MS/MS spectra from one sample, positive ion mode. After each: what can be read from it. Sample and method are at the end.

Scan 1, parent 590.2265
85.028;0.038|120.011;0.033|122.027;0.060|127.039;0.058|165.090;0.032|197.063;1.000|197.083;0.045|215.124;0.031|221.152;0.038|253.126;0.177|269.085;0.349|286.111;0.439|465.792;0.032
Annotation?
No confident match or formula. RT 681 s.

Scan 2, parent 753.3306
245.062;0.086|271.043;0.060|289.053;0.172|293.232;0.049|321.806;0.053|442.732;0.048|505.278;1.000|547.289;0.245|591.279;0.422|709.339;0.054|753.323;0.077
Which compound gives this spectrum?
Likely formula C35H54O16 ([M+Na]+, ion C35H54NaO16+). RT 682 s.
Annotated peaks: 753.323: precursor; 709.339: C34H54NaO14+ (loss of CO2); 591.279: C31H43O11+; 547.289: C30H43O9+; 505.278: C28H41O8+; 293.232: C15H33O5+; 289.053: C9H14NaO9+; 271.043: C11H11O8+; 245.062: C8H14NaO7+

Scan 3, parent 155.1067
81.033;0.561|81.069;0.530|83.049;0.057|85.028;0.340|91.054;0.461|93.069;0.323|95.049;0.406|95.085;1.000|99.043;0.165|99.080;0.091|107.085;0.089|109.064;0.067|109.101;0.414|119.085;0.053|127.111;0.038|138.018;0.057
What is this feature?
Composition C9H15O2+; not identified further. RT 685 s.
Annotated peaks: 119.085: C9H11+ (loss of 2 H2O); 109.101: C8H13+ (loss of CH2O2); 109.064: C7H9O+ (loss of C2H6O); 107.085: C8H11+ (loss of CH4O2); 99.080: C6H11O+ (loss of C3H4O); 99.043: C5H7O2+ (loss of C4H8); 95.085: C7H11+ (loss of C2H4O2); 95.049: C6H7O+ (loss of C3H8O); 93.069: C7H9+ (loss of C2H6O2); 91.054: C7H7+ (loss of C2H8O2); 85.028: C4H5O2+ (loss of C5H10); 83.049: C5H7O+ (loss of C4H8O); 81.069: C6H9+ (loss of C3H6O2); 81.033: C5H5O+ (loss of C4H10O)

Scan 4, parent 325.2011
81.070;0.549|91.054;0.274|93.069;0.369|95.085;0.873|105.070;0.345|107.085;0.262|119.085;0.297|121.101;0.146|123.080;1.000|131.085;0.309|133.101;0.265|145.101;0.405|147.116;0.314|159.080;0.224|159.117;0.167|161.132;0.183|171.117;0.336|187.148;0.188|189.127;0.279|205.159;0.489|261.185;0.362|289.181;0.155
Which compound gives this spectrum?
Likely formula C18H28O5 ([M+H]+, ion C18H29O5+). RT 685 s.
Annotated peaks: 261.185: C17H25O2+ (loss of CH2O2 + H2O); 205.159: C14H21O+; 189.127: C13H17O+; 187.148: C14H19+; 171.117: C13H15+; 161.132: C12H17+; 159.117: C12H15+; 159.080: C11H11O+; 147.116: C11H15+; 145.101: C11H13+; 133.101: C10H13+; 131.085: C10H11+; 123.080: C8H11O+; 121.101: C9H13+; 119.085: C9H11+; 107.085: C8H11+; 105.070: C8H9+; 95.085: C7H11+; 93.069: C7H9+; 91.054: C7H7+; 81.070: C6H9+

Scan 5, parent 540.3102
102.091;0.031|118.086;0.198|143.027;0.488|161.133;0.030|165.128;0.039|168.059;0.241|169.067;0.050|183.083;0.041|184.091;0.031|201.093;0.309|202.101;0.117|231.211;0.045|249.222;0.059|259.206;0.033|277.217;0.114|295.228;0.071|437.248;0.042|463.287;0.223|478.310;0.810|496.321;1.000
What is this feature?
Unassigned. RT 688 s.

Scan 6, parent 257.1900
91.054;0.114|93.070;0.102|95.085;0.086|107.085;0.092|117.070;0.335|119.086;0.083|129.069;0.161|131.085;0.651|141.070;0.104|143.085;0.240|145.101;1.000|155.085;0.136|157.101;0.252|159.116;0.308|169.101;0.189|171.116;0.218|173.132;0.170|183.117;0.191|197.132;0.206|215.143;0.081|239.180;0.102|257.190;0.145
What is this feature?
Composition C18H25O+; not identified further. RT 692 s.
Annotated peaks: 257.190: precursor; 215.143: C15H19O+ (loss of C3H6); 197.132: C15H17+ (loss of C3H8O); 183.117: C14H15+ (loss of C4H10O); 173.132: C13H17+ (loss of C5H8O); 171.116: C13H15+ (loss of C5H10O); 169.101: C13H13+ (loss of C5H12O); 159.116: C12H15+ (loss of C6H10O); 157.101: C12H13+; 155.085: C12H11+; 145.101: C11H13+; 143.085: C11H11+; 141.070: C11H9+; 131.085: C10H11+; 129.069: C10H9+; 119.086: C9H11+; 117.070: C9H9+; 107.085: C8H11+; 95.085: C7H11+; 93.070: C7H9+; 91.054: C7H7+

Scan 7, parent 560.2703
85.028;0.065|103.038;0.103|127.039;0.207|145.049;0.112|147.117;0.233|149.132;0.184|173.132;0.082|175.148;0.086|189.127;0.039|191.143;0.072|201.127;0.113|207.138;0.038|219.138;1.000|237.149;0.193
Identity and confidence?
Likely formula C26H38O12 ([M+NH4]+, ion C26H42NO12+). RT 695 s.
Annotated peaks: 237.149: C14H21O3+; 219.138: C14H19O2+; 201.127: C14H17O+; 191.143: C13H19O+; 175.148: C13H19+; 173.132: C13H17+; 149.132: C11H17+; 147.117: C11H15+; 145.049: C6H9O4+; 127.039: C6H7O3+; 103.038: C4H7O3+; 85.028: C4H5O2+

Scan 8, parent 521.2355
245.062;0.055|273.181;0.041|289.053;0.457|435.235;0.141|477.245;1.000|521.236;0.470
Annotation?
Likely formula C25H38O10 ([M+Na]+, ion C25H38NaO10+). RT 701 s.
Annotated peaks: 521.236: precursor; 477.245: C24H38NaO8+ (loss of CO2); 435.235: C22H36NaO7+ (loss of C3H2O3); 289.053: C9H14NaO9+; 245.062: C8H14NaO7+

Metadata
Species: Sorghum bicolor
Mass spectrometer: Orbitrap Fusion
Run details: strain: accession PI29; method: HSS T3 reversed-phase LC, positive ESI, Orbitrap Fusion; material: root
Dataset: Sorghum Root Metabolomics
Keywords: Sorghum, root, plant
